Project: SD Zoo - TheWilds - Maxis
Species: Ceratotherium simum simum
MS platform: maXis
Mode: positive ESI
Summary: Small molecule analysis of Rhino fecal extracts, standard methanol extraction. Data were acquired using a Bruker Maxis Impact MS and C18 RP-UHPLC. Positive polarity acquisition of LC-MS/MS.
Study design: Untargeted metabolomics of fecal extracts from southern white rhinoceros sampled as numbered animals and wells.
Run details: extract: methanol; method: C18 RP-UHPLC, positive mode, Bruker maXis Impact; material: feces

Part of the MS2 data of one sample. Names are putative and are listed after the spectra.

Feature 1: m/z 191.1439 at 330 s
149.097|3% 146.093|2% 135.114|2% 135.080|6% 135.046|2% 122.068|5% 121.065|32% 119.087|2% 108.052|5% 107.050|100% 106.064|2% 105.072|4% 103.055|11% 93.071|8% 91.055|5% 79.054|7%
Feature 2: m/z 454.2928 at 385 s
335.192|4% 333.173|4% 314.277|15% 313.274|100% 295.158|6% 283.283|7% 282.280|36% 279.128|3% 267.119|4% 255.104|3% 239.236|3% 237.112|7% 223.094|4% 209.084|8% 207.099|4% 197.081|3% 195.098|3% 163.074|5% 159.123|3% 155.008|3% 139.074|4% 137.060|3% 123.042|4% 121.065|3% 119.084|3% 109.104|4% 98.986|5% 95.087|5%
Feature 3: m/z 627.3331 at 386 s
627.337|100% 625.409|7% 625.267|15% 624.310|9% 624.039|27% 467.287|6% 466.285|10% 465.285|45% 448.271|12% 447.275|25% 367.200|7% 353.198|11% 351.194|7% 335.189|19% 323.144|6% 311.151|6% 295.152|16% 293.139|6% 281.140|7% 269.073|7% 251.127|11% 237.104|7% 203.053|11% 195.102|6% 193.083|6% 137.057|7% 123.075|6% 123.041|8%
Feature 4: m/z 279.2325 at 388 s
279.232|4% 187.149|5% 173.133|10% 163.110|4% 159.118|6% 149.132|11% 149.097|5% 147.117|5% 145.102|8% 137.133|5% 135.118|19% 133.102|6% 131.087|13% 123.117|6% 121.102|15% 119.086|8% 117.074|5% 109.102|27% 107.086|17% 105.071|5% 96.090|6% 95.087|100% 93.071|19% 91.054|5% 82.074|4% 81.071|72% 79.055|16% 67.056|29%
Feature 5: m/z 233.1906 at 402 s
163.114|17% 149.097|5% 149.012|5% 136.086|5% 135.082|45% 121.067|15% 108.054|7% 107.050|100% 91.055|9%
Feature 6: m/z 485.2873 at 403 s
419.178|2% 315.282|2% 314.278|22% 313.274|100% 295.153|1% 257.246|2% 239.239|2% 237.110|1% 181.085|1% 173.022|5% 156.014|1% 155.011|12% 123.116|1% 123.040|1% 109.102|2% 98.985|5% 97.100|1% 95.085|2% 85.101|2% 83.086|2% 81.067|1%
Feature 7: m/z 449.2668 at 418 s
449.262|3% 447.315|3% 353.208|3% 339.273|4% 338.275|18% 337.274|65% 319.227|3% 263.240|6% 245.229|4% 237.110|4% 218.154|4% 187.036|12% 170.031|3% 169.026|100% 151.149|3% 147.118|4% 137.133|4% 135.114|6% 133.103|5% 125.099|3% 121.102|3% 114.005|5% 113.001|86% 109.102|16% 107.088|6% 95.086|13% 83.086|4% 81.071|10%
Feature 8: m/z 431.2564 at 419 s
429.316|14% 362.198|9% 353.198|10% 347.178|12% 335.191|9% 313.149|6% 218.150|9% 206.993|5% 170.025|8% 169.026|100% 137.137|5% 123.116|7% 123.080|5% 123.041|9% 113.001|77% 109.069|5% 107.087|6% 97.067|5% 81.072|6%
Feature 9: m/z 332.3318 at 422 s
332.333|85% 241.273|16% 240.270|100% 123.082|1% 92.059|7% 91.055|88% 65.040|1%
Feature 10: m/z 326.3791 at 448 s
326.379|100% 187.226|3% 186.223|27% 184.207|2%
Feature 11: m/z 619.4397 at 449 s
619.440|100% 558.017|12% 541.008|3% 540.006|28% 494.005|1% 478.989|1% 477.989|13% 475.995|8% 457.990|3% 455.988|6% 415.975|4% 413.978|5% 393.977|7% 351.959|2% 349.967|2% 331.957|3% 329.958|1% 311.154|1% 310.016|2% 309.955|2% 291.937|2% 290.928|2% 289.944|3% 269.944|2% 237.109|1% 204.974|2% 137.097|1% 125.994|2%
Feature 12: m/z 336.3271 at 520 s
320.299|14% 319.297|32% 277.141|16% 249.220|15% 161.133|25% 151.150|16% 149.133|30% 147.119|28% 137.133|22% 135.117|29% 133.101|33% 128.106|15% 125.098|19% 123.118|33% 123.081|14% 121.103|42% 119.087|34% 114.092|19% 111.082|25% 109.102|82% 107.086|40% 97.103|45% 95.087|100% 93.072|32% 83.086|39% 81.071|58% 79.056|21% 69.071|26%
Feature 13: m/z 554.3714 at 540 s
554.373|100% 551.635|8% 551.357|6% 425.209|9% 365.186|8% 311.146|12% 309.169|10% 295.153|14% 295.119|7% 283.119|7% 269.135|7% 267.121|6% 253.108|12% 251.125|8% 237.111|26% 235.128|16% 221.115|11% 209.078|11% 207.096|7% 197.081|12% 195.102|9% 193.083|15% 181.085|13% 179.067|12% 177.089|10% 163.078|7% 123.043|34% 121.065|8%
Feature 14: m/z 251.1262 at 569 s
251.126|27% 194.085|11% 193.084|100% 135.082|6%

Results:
1 (191.1439): Ion formula C13H19O+; adduct and structure open.
Fragment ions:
  79.054 = C6H7+
  91.055 = C7H7+
  93.071 = C7H9+ (C6H10O lost)
  103.055 = C8H7+ (C5H12O lost)
  107.050 = C7H7O+ (C6H12 lost)
  121.065 = C8H9O+ (C5H10 lost)
  135.080 = C9H11O+ (C4H8 lost)
2 (454.2928): [M+H]+ of LPE 16:0, C21H44NO7P (rule-based lipid annotation).
Fragment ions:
  237.112 = C13H17O4+
  282.280 = C18H36NO+
  313.274 = C19H37O3+
3 (627.3331): Not annotated.
4 (279.2325): Ion formula C18H31O2+; adduct and structure open.
Fragment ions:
  79.055 = C6H7+
  81.071 = C6H9+
  91.054 = C7H7+
  93.071 = C7H9+
  95.087 = C7H11+
  105.071 = C8H9+
  107.086 = C8H11+
  109.102 = C8H13+
  119.086 = C9H11+
  121.102 = C9H13+
  123.117 = C9H15+
  131.087 = C10H11+
  133.102 = C10H13+
  135.118 = C10H15+
  137.133 = C10H17+
  145.102 = C11H13+
  147.117 = C11H15+
  149.097 = C10H13O+
  279.232 = precursor
5 (233.1906): Ion formula C16H25O+; adduct and structure open.
Fragment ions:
  91.055 = C7H7+
  107.050 = C7H7O+
  135.082 = C9H11O+ (C7H14 lost)
  149.097 = C10H13O+ (C6H12 lost)
  163.114 = C11H15O+ (C5H10 lost)
6 (485.2873): LPG 16:0, C22H45O9P, [M+H]+ (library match).
Fragment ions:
  109.102 = C8H13+
  155.011 = C3H8O5P+
  173.022 = C3H10O6P+
  239.239 = C16H31O+
  313.274 = C19H37O3+
7 (449.2668): C22H42O7P+; most likely C22H41O7P as [M+H]+. No structure assigned.
Fragment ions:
  83.086 = C6H11+
  95.086 = C7H11+
  109.102 = C8H13+
  113.001 = CH6O4P+
  137.133 = C10H17+
  147.118 = C11H15+
  169.026 = C4H10O5P+
  245.229 = C18H29+
  263.240 = C18H31O+
  337.274 = C21H37O3+
Possible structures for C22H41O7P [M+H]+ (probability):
  CCCCCC=CCC=CCCCCCCCC(=O)OCC(O)COP(=O)(O)OC: 0.44
  CCCCCC=CCC=CCCCCCCCC(=O)OC(CO)COP(=O)(O)OC (in silico): 0.05
  not listed: 0.51
8 (431.2564): Ion formula C22H40O6P+; adduct and structure open. Another ion of the same compound would help confirm this.
Fragment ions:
  107.087 = C8H11+
  113.001 = CH6O4P+
  123.080 = C8H11O+
  169.026 = C4H10O5P+
  347.178 = C20H28O3P+ (C2H12O3 lost)
9 (332.3318): [M]+ of C23H42N: Benzyl-dimethyl-tetradecylammonium, CCCCCCCCCCCCCC[N+](C)(C)Cc1ccccc1, or an isomer much like it.
Fragment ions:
  91.055 = C7H7+
  240.270 = C16H34N+ (C7H8 lost)
  332.333 = precursor
Possible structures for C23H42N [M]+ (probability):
  Benzyl-dimethyl-tetradecylammonium, CCCCCCCCCCCCCC[N+](C)(C)Cc1ccccc1: 0.97
  not listed: 0.03
10 (326.3791): [M]+ of C22H48N: Didecyl-dimethylammonium, CCCCCCCCCC[N+](C)(C)CCCCCCCCCC, or an isomer much like it. Class: Organonitrogen compounds.
Fragment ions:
  184.207 = C12H26N+
  186.223 = C12H28N+
  326.379 = precursor
Possible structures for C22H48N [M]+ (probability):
  Didecyl-dimethylammonium, CCCCCCCCCC[N+](C)(C)CCCCCCCCCC: 0.96
  not listed: 0.04
11 (619.4397): No confident match or formula.
12 (336.3271): C22H42NO+; most likely C22H41NO as [M+H]+. No structure assigned.
Fragment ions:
  69.071 = C5H9+
  81.071 = C6H9+
  83.086 = C6H11+
  95.087 = C7H11+
  107.086 = C8H11+
  109.102 = C8H13+
  111.082 = C7H11O+
  114.092 = C6H12NO+
  119.087 = C9H11+
  123.081 = C8H11O+
  123.118 = C9H15+
  125.098 = C8H13O+
  135.117 = C10H15+
  137.133 = C10H17+
  149.133 = C11H17+
  151.150 = C11H19+
  161.133 = C12H17+
13 (554.3714): No annotation.
14 (251.1262): Ion formula C12H20NaO4+; adduct and structure open.
Fragment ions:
  193.084 = C9H14NaO3+ (C3H6O lost)
  251.126 = precursor
